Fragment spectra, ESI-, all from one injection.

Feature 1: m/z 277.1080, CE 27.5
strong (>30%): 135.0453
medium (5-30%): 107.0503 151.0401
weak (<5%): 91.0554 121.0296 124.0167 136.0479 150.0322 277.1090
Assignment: Ion C15H17O5-, likely [M-H]- of C15H18O5; structure open.
Annotated peaks: 277.1090 C15H17O5- (precursor); 151.0401 C8H7O3-; 135.0453 C8H7O2-; 107.0503 C7H7O-; 91.0554 C7H7-

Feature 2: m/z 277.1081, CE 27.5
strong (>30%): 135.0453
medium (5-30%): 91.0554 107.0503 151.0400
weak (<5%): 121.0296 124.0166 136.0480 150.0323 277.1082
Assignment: Ion C15H17O5-, likely [M-H]- of C15H18O5; structure open.
Annotated peaks: 277.1082 C15H17O5- (precursor); 151.0400 C8H7O3-; 135.0453 C8H7O2-; 107.0503 C7H7O-; 91.0554 C7H7-

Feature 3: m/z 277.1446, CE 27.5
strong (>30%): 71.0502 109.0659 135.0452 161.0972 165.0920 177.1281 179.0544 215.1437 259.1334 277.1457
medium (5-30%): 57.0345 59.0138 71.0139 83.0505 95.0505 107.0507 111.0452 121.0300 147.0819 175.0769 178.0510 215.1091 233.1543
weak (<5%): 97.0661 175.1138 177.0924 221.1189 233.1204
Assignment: Ion C16H21O4-, likely [M-H]- of C16H22O4; structure open.
Ranked candidates for C16H22O4 [M-H]-: 6-[2-oxo-5-(3-oxopent-1-enyl)cyclopentyl]hex-4-enoic acid, CCC(=O)C=CC1CCC(=O)C1CC=CCCC(=O)O, p=0.27; something else, p=0.73
Annotated peaks: 277.1457 C16H21O4- (precursor); 233.1543 C15H21O2-; 221.1189 C13H17O3-; 215.1437 C15H19O-; 215.1091 C14H15O2-; 177.1281 C12H17O-; 177.0924 C11H13O2-; 175.1138 C12H15O-; 175.0769 C11H11O2-; 165.0920 C10H13O2-; 161.0972 C11H13O-; 147.0819 C10H11O-; 135.0452 C8H7O2-; 121.0300 C7H5O2-; 111.0452 C6H7O2-; 109.0659 C7H9O-; 107.0507 C7H7O-; 97.0661 C6H9O-; 95.0505 C6H7O-; 83.0505 C5H7O-; 71.0502 C4H7O-; 71.0139 C3H3O2-; 59.0138 C2H3O2-; 57.0345 C3H5O-

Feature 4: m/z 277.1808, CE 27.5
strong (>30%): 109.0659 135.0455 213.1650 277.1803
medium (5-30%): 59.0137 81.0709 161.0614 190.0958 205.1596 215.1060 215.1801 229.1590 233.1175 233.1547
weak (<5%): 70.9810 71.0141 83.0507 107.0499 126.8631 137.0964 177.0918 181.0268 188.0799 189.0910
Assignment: Composition C17H25O3-; not identified further.
Annotated peaks: 277.1803 C17H25O3- (precursor); 233.1547 C15H21O2-; 215.1801 C16H23-; 213.1650 C16H21-; 205.1596 C14H21O-; 177.0918 C11H13O2-; 161.0614 C10H9O2-; 135.0455 C8H7O2-; 109.0659 C7H9O-; 107.0499 C7H7O-; 83.0507 C5H7O-; 81.0709 C6H9-; 71.0141 C3H3O2-; 59.0137 C2H3O2-

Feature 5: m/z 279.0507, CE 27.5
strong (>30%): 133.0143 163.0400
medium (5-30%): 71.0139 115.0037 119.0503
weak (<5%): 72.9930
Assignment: Composition C13H11O7-; not identified further. Likely class: Cinnamic acids and derivatives.
Annotated peaks: 163.0400 C9H7O3-; 133.0143 C4H5O5-; 119.0503 C8H7O-; 115.0037 C4H3O4-; 71.0139 C3H3O2-

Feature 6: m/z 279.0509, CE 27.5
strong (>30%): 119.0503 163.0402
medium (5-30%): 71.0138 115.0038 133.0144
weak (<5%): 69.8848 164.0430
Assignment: Ion C13H11O7-, likely [M-H]- of C13H12O7; structure open. Likely class: Cinnamic acids and derivatives.
Ranked candidates for C13H12O7 [M-H]-: 2-(p-coumaroyl)malic acid, O=C(O)CC(OC(=O)C=Cc1ccc(O)cc1)C(=O)O, p=0.45; something else, p=0.55
Annotated peaks: 163.0402 C9H7O3-; 133.0144 C4H5O5-; 119.0503 C8H7O-; 115.0038 C4H3O4-; 71.0138 C3H3O2-

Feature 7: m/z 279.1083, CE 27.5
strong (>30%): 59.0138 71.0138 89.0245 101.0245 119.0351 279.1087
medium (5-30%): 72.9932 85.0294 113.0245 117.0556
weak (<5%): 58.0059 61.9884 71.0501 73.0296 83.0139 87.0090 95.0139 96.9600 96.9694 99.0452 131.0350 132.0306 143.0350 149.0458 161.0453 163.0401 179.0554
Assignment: Ion C11H19O8-, likely [M-H]- of C11H20O8; structure open.
Annotated peaks: 279.1087 C11H19O8- (precursor); 119.0351 C4H7O4-; 117.0556 C5H9O3-; 113.0245 C5H5O3-; 101.0245 C4H5O3-; 99.0452 C5H7O2-; 95.0139 C5H3O2-; 89.0245 C3H5O3-; 85.0294 C4H5O2-; 72.9932 C2HO3-; 71.0138 C3H3O2-; 59.0138 C2H3O2-

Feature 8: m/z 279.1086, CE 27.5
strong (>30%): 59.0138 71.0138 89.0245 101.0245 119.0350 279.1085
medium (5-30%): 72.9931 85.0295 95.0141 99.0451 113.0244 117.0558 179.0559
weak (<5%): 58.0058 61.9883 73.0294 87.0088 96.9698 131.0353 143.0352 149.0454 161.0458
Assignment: Ion C11H19O8-, likely [M-H]- of C11H20O8; structure open.
Annotated peaks: 279.1085 C11H19O8- (precursor); 179.0559 C6H11O6-; 119.0350 C4H7O4-; 117.0558 C5H9O3-; 113.0244 C5H5O3-; 101.0245 C4H5O3-; 99.0451 C5H7O2-; 95.0141 C5H3O2-; 89.0245 C3H5O3-; 85.0295 C4H5O2-; 72.9931 C2HO3-; 71.0138 C3H3O2-; 59.0138 C2H3O2-

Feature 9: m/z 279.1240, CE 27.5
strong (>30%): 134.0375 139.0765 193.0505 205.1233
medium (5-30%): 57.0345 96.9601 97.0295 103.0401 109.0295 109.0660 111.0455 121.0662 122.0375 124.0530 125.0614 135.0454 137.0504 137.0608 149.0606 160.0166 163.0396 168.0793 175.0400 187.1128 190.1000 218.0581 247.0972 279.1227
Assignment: Ion C15H19O5-, likely [M-H]- of C15H20O5; structure open.
Ranked candidates for C15H20O5 [M-H]-: Phaseic acid, CC(C=CC1(O)C2(C)COC1(C)CC(=O)C2)=CC(=O)O, p=0.27; CC(C=CC12OCC1(O)CC(=O)CC2(C)C)=CC(=O)O, p=0.04; something else, p=0.69
Annotated peaks: 279.1227 C15H19O5- (precursor); 247.0972 C14H15O4-; 205.1233 C13H17O2-; 193.0505 C10H9O4-; 187.1128 C13H15O-; 175.0400 C10H7O3-; 168.0793 C9H12O3-•; 163.0396 C9H7O3-; 149.0606 C9H9O2-; 139.0765 C8H11O2-; 137.0608 C8H9O2-; 135.0454 C8H7O2-; 134.0375 C8H6O2-•; 125.0614 C7H9O2-; 124.0530 C7H8O2-•; 122.0375 C7H6O2-•; 121.0662 C8H9O-; 111.0455 C6H7O2-; 109.0660 C7H9O-; 109.0295 C6H5O2-; 103.0401 C4H7O3-; 97.0295 C5H5O2-; 57.0345 C3H5O-

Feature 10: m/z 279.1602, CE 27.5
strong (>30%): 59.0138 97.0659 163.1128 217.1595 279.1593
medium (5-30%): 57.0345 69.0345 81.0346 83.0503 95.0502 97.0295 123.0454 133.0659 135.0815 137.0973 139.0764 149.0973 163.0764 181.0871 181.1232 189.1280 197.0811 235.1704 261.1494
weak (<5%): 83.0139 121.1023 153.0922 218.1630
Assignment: Ion C16H23O4-, likely [M-H]- of C16H24O4; structure open.
Annotated peaks: 279.1593 C16H23O4- (precursor); 261.1494 C16H21O3-; 235.1704 C15H23O2-; 217.1595 C15H21O-; 189.1280 C13H17O-; 181.1232 C11H17O2-; 181.0871 C10H13O3-; 163.1128 C11H15O-; 163.0764 C10H11O2-; 153.0922 C9H13O2-; 149.0973 C10H13O-; 139.0764 C8H11O2-; 137.0973 C9H13O-; 135.0815 C9H11O-; 133.0659 C9H9O-; 123.0454 C7H7O2-; 121.1023 C9H13-; 97.0659 C6H9O-; 97.0295 C5H5O2-; 95.0502 C6H7O-; 83.0503 C5H7O-; 83.0139 C4H3O2-; 81.0346 C5H5O-; 69.0345 C4H5O-; 59.0138 C2H3O2-; 57.0345 C3H5O-

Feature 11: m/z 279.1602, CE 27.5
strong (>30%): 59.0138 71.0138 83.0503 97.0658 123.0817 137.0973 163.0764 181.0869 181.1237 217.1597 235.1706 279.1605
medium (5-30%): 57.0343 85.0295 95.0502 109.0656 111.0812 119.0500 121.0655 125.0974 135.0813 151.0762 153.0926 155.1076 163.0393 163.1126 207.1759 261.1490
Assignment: Ion C16H23O4-, likely [M-H]- of C16H24O4; structure open.
Annotated peaks: 279.1605 C16H23O4- (precursor); 235.1706 C15H23O2-; 217.1597 C15H21O-; 207.1759 C14H23O-; 181.1237 C11H17O2-; 181.0869 C10H13O3-; 163.1126 C11H15O-; 163.0764 C10H11O2-; 155.1076 C9H15O2-; 153.0926 C9H13O2-; 151.0762 C9H11O2-; 137.0973 C9H13O-; 135.0813 C9H11O-; 125.0974 C8H13O-; 123.0817 C8H11O-; 121.0655 C8H9O-; 119.0500 C8H7O-; 111.0812 C7H11O-; 109.0656 C7H9O-; 97.0658 C6H9O-; 95.0502 C6H7O-; 85.0295 C4H5O2-; 83.0503 C5H7O-; 71.0138 C3H3O2-; 59.0138 C2H3O2-; 57.0343 C3H5O-

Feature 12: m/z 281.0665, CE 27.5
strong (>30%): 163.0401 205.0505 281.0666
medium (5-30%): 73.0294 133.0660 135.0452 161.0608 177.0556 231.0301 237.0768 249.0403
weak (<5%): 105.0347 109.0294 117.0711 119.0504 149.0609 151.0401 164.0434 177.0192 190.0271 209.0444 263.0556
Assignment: Ion C13H13O7-, likely [M-H]- of C13H14O7; structure open.
Annotated peaks: 281.0666 C13H13O7- (precursor); 249.0403 C12H9O6-; 237.0768 C12H13O5-; 231.0301 C12H7O5-; 205.0505 C11H9O4-; 177.0556 C10H9O3-; 177.0192 C9H5O4-; 163.0401 C9H7O3-; 161.0608 C10H9O2-; 135.0452 C8H7O2-; 133.0660 C9H9O-; 73.0294 C3H5O2-

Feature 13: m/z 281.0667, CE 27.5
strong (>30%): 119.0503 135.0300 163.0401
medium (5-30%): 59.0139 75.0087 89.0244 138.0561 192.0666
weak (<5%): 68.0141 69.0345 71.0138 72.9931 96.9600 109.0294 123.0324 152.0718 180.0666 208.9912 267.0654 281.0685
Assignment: Ion C13H13O7-, likely [M-H]- of C13H14O7; structure open. Likely class: Cinnamic acids and derivatives.
Ranked candidates for C13H14O7 [M-H]-: O=C(C=Cc1ccc(O)cc1)OC(C(=O)O)C(O)CO (in silico), p=0.06; O=C(C=Cc1ccc(O)cc1)OC(CO)C(O)C(=O)O (in silico), p=0.05; O=C(C=Cc1ccc(O)cc1)OCC(O)C(O)C(=O)O (in silico), p=0.04; something else, p=0.85
Annotated peaks: 281.0685 C13H13O7- (precursor); 163.0401 C9H7O3-; 135.0300 C4H7O5-; 119.0503 C8H7O-; 89.0244 C3H5O3-; 75.0087 C2H3O3-; 69.0345 C4H5O-; 59.0139 C2H3O2-

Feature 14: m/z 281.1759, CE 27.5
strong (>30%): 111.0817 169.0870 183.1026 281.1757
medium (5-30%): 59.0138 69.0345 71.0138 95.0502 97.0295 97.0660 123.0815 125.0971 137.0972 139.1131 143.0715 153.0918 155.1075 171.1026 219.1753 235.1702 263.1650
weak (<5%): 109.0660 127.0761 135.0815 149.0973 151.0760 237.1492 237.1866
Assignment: Composition C16H25O4-; not identified further.
Annotated peaks: 281.1757 C16H25O4- (precursor); 263.1650 C16H23O3-; 237.1866 C15H25O2-; 237.1492 C14H21O3-; 235.1702 C15H23O2-; 219.1753 C15H23O-; 183.1026 C10H15O3-; 171.1026 C9H15O3-; 169.0870 C9H13O3-; 155.1075 C9H15O2-; 153.0918 C9H13O2-; 151.0760 C9H11O2-; 149.0973 C10H13O-; 143.0715 C7H11O3-; 139.1131 C9H15O-; 137.0972 C9H13O-; 135.0815 C9H11O-; 127.0761 C7H11O2-; 125.0971 C8H13O-; 123.0815 C8H11O-; 111.0817 C7H11O-; 109.0660 C7H9O-; 97.0660 C6H9O-; 97.0295 C5H5O2-; 95.0502 C6H7O-; 71.0138 C3H3O2-; 69.0345 C4H5O-; 59.0138 C2H3O2-

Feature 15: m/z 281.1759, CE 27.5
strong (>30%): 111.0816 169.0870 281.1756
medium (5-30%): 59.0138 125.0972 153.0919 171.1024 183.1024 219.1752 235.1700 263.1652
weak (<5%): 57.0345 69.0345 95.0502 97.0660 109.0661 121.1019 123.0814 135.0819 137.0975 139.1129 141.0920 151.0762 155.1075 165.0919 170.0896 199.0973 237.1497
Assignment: Composition C16H25O4-; not identified further.
Annotated peaks: 281.1756 C16H25O4- (precursor); 263.1652 C16H23O3-; 237.1497 C14H21O3-; 235.1700 C15H23O2-; 219.1752 C15H23O-; 199.0973 C10H15O4-; 183.1024 C10H15O3-; 171.1024 C9H15O3-; 169.0870 C9H13O3-; 153.0919 C9H13O2-; 141.0920 C8H13O2-; 139.1129 C9H15O-; 125.0972 C8H13O-; 123.0814 C8H11O-; 111.0816 C7H11O-; 59.0138 C2H3O2-

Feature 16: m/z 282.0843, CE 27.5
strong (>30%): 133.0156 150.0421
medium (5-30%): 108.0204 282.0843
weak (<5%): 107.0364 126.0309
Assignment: [M-H]-, C10H13N5O5, N=c1nc(O)c2ncn(C3OC(CO)C(O)C3O)c2[nH]1, Guanosine [level 2]. Class: Nucleosides, nucleotides, and analogues > Purine nucleosides. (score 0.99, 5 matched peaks).
Annotated peaks: 282.0843 C10H12N5O5- (precursor); 150.0421 C5H4N5O- (*n1cnc2c(O)nc(=N)[nH]c21); 126.0309 C4H4N3O2-; 108.0204 C4H2N3O-; 107.0364 C4H3N4-

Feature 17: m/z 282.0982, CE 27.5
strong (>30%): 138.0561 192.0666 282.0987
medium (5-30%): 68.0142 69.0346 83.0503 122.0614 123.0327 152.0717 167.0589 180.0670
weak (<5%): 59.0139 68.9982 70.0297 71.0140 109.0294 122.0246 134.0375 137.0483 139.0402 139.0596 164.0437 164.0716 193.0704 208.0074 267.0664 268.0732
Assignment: Ion C13H16NO6-, likely [M-H]- of C13H17NO6; structure open.
Annotated peaks: 282.0987 C13H16NO6- (precursor); 192.0666 C10H10NO3-; 180.0670 C9H10NO3-; 152.0717 C8H10NO2-; 138.0561 C7H8NO2-; 122.0614 C7H8NO-; 83.0503 C5H7O-; 69.0346 C4H5O-; 68.0142 C3H2NO-

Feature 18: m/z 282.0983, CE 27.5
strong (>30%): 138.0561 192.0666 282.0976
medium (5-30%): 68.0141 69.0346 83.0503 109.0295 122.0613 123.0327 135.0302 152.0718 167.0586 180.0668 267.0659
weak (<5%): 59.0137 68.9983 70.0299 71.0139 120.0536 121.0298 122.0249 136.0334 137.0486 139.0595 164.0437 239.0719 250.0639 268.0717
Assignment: Ion C13H16NO6-, likely [M-H]- of C13H17NO6; structure open.
Annotated peaks: 282.0976 C13H16NO6- (precursor); 192.0666 C10H10NO3-; 180.0668 C9H10NO3-; 152.0718 C8H10NO2-; 138.0561 C7H8NO2-; 135.0302 C4H7O5-; 122.0613 C7H8NO-; 109.0295 C6H5O2-; 83.0503 C5H7O-; 69.0346 C4H5O-; 68.0141 C3H2NO-; 59.0137 C2H3O2-

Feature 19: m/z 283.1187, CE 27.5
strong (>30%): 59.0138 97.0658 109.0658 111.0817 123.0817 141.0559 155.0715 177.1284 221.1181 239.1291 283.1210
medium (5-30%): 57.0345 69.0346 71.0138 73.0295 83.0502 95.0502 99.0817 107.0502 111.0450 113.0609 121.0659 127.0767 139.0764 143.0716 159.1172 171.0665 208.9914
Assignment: Composition C14H19O6-; not identified further.
Annotated peaks: 283.1210 C14H19O6- (precursor); 239.1291 C13H19O4-; 221.1181 C13H17O3-; 177.1284 C12H17O-; 171.0665 C8H11O4-; 155.0715 C8H11O3-; 143.0716 C7H11O3-; 141.0559 C7H9O3-; 139.0764 C8H11O2-; 127.0767 C7H11O2-; 123.0817 C8H11O-; 121.0659 C8H9O-; 113.0609 C6H9O2-; 111.0817 C7H11O-; 111.0450 C6H7O2-; 109.0658 C7H9O-; 107.0502 C7H7O-; 99.0817 C6H11O-; 97.0658 C6H9O-; 95.0502 C6H7O-; 83.0502 C5H7O-; 73.0295 C3H5O2-; 71.0138 C3H3O2-; 69.0346 C4H5O-; 59.0138 C2H3O2-; 57.0345 C3H5O-

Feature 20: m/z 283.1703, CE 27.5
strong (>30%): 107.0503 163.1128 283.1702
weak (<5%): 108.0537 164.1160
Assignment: Ion C19H23O2-, likely [M-H]- of C19H24O2; structure open. Likely class: Benzene and substituted derivatives.
Ranked candidates for C19H24O2 [M-H]-: Cc1ccc(O)c(Cc2cc(C)cc(C(C)(C)C)c2O)c1, p=0.47; something else, p=0.53
Annotated peaks: 283.1702 C19H23O2- (precursor); 163.1128 C11H15O-; 107.0503 C7H7O-

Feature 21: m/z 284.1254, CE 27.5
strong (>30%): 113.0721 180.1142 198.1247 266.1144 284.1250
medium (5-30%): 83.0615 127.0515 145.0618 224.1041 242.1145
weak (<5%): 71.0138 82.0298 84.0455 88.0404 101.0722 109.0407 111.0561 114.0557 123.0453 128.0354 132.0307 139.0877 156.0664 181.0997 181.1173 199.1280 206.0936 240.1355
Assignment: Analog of Pro-Gln (NC(=O)CCC(NC(=O)C1CCCN1)C(=O)O); mass difference +42.0106, +C2H2O. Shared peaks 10, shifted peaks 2. Likely C12H19N3O5, observed as [M-H]-. Probably an acetyl group added; the site is not known. The scaffold is a hypothesis. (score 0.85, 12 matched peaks).
Annotated peaks: 284.1250 C12H18N3O5- (precursor); 266.1144 C12H16N3O4-; 242.1145 C10H16N3O4-; 240.1355 C11H18N3O3-; 224.1041 C10H14N3O3-; 206.0936 C10H12N3O2-; 198.1247 C9H16N3O2-; 180.1142 C9H14N3O-; 156.0664 C7H10NO3-; 145.0618 C5H9N2O3-; 128.0354 C5H6NO3-; 127.0515 C5H7N2O2-; 114.0557 C5H8NO2-; 113.0721 C5H9N2O-; 83.0615 C4H7N2-

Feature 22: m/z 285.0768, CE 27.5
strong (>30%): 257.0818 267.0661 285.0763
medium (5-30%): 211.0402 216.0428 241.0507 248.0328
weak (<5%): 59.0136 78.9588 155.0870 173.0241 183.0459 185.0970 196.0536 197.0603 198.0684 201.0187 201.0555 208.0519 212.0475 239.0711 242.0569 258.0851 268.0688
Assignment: Composition C16H13O5-; not identified further.
Annotated peaks: 285.0763 C16H13O5- (precursor); 267.0661 C16H11O4-; 257.0818 C15H13O4-; 241.0507 C14H9O4-; 239.0711 C15H11O3-; 211.0402 C13H7O3-; 201.0555 C12H9O3-; 155.0870 C12H11-

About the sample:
Study organism: Adiantum capillus-veneris
MS platform: Q Exactive
Study: Reference metabolome of Adiantum capillus-veneris, several tissues, redundant spectra removed
